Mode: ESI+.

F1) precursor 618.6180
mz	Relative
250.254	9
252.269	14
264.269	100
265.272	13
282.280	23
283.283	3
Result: Composition C41H80NO2+; not identified further. Likely class: Sphingolipids. Confidence 1.00. RT = 1493 s.
Peak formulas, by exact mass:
  m/z 250.254 C17H32N+
  m/z 252.269 C17H34N+
  m/z 264.269 C18H34N+
  m/z 282.280 C18H36NO+

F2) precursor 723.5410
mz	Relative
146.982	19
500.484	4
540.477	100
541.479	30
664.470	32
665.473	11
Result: C39H77N2NaO6P+; most likely C39H77N2O6P as [M+Na]+. No structure assigned. Likely class: Sphingolipids. Confidence 0.99. RT = 976 s.
Peak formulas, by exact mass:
  m/z 146.982 C2H5NaO4P+
  m/z 664.470 C36H68NNaO6P+

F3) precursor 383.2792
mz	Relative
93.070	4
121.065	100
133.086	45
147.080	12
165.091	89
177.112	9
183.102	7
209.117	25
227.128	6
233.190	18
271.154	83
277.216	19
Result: Composition C22H39O5+; not identified further. Likely class: Benzene and substituted derivatives. Confidence 1.00. RT = 378 s.
Peak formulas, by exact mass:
  m/z 121.065 C8H9O+
  m/z 147.080 C10H11O+
  m/z 165.091 C10H13O2+
  m/z 183.102 C10H15O3+
  m/z 209.117 C12H17O3+
  m/z 227.128 C12H19O4+
  m/z 233.190 C16H25O+
  m/z 271.154 C14H23O5+
  m/z 277.216 C18H29O2+

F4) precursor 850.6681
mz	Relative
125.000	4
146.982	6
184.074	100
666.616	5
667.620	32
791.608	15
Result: Lipid PC O-42:5 (C50H92NO7P, [M+H]+); chains and positions are not fixed. Confidence 0.95. RT = 1431 s.
Peak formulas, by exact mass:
  m/z 184.074 C5H15NO4P+
  m/z 667.620 C49H79+

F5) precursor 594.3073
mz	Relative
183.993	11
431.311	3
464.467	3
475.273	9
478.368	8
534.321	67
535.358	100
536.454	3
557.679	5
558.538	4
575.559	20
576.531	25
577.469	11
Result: Not annotated. RT = 462 s

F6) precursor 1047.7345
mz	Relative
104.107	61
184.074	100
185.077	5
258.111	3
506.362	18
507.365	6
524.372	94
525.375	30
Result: Composition C52H109N2O14P2+; not identified further. Likely class: Glycerophospholipids. Confidence 0.99. RT = 548 s.
Peak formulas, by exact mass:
  m/z 104.107 C5H14NO+
  m/z 184.074 C5H15NO4P+

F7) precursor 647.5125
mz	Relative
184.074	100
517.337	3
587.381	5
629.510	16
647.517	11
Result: Fragments are those of a sphingomyelin. Mass fits SM 30:1;O2, C35H71N2O6P, as [M+H]+. Only the total of carbons and double bonds is known. RT = 822 s.
Peak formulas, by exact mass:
  m/z 184.074 C5H15NO4P+
  m/z 647.517 precursor

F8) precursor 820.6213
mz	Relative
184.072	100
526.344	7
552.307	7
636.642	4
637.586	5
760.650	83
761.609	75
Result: Level 3: PC O-40:6 | C48H86NO7P | [M+H]+. RT = 1293 s.
Peak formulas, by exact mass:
  m/z 184.072 C5H15NO4P+
  m/z 552.307 C29H47NO7P+
  m/z 761.609 C46H84NO5P+•

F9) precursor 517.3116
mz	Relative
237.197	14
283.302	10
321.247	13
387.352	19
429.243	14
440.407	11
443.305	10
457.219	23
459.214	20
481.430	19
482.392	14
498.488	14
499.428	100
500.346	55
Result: No confident match or formula. RT = 512 s

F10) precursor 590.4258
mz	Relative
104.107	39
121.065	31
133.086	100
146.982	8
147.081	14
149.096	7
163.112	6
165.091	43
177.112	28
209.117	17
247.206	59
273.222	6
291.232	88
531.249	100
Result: Composition C31H60NO9+; not identified further. Likely class: Phenol ethers. Confidence 0.98. RT = 401 s.
Peak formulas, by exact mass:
  m/z 121.065 C8H9O+
  m/z 147.081 C10H11O+
  m/z 149.096 C10H13O+
  m/z 163.112 C11H15O+
  m/z 165.091 C10H13O2+
  m/z 209.117 C12H17O3+
  m/z 247.206 C17H27O+
  m/z 273.222 C19H29O+
  m/z 291.232 C19H31O2+

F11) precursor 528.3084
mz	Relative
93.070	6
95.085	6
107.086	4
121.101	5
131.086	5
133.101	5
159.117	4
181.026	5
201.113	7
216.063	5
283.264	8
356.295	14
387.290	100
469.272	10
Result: Level 3: LPE 22:5 | C27H46NO7P | [M+H]+. RT = 429 s.
Peak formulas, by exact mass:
  m/z 93.070 C7H9+
  m/z 95.085 C7H11+
  m/z 107.086 C8H11+
  m/z 121.101 C9H13+
  m/z 131.086 C10H11+
  m/z 133.101 C10H13+
  m/z 159.117 C12H15+
  m/z 181.026 C5H10O5P+
  m/z 201.113 C10H17O4+
  m/z 216.063 C5H15NO6P+
  m/z 283.264 C18H35O2+
  m/z 356.295 C24H38NO+
  m/z 387.290 C25H39O3+
  m/z 469.272 C25H42O6P+

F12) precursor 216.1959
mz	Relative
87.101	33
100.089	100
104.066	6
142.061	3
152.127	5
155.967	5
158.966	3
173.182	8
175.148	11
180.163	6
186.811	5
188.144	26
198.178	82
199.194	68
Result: Composition C12H26NO2+; not identified further. Confidence 0.90. RT = 197 s

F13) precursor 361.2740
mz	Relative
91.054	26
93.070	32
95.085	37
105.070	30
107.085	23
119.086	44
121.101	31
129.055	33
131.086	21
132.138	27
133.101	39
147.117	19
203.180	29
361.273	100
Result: Composition C23H37O3+; not identified further. Confidence 1.00. RT = 408 s.
Peak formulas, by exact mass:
  m/z 91.054 C7H7+
  m/z 93.070 C7H9+
  m/z 95.085 C7H11+
  m/z 105.070 C8H9+
  m/z 107.085 C8H11+
  m/z 119.086 C9H11+
  m/z 121.101 C9H13+
  m/z 129.055 C6H9O3+
  m/z 131.086 C10H11+
  m/z 133.101 C10H13+
  m/z 147.117 C11H15+
  m/z 203.180 C15H23+
  m/z 361.273 precursor

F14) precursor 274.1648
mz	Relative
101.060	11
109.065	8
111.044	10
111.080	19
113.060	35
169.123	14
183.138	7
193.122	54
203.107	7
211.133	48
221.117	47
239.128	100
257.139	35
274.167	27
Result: C13H24NO5+; most likely C13H20O5 as [M+NH4]+. No structure assigned. Confidence 0.97. RT = 74 s.
Possible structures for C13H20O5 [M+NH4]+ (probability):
  37% CC1CC(C)(C2OC(=O)C(C)C(O)C2C)OC1=O
  8% CC(=O)C1(C)CC2(O)CC(C)(C(C)=O)OC2(C)O1
  55% something else
Peak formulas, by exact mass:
  m/z 101.060 C5H9O2+
  m/z 109.065 C7H9O+
  m/z 111.044 C6H7O2+
  m/z 111.080 C7H11O+
  m/z 113.060 C6H9O2+
  m/z 169.123 C10H17O2+
  m/z 183.138 C11H19O2+
  m/z 193.122 C12H17O2+
  m/z 203.107 C13H15O2+
  m/z 211.133 C12H19O3+
  m/z 221.117 C13H17O3+
  m/z 239.128 C13H19O4+
  m/z 257.139 C13H21O5+
  m/z 274.167 precursor

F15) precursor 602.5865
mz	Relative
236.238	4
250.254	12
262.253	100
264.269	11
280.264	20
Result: Composition C40H76NO2+; not identified further. Likely class: Fatty Acyls. Confidence 1.00. RT = 1422 s.
Peak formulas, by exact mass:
  m/z 236.238 C16H30N+
  m/z 250.254 C17H32N+
  m/z 262.253 C18H32N+
  m/z 264.269 C18H34N+
  m/z 280.264 C18H34NO+

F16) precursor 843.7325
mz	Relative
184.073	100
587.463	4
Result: [M+H]+ of SM 44:1;O2, C49H99N2O6P (rule-based lipid annotation). RT = 1501 s.
Peak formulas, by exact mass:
  m/z 184.073 C5H15NO4P+

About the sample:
Acquired on: LTQ Velos ETD
Study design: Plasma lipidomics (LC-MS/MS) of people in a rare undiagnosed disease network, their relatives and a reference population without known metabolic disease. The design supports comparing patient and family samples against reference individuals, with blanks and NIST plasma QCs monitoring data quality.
Run type: pooled QC
Method: LC-MS/MS lipidomics positive mode
Project: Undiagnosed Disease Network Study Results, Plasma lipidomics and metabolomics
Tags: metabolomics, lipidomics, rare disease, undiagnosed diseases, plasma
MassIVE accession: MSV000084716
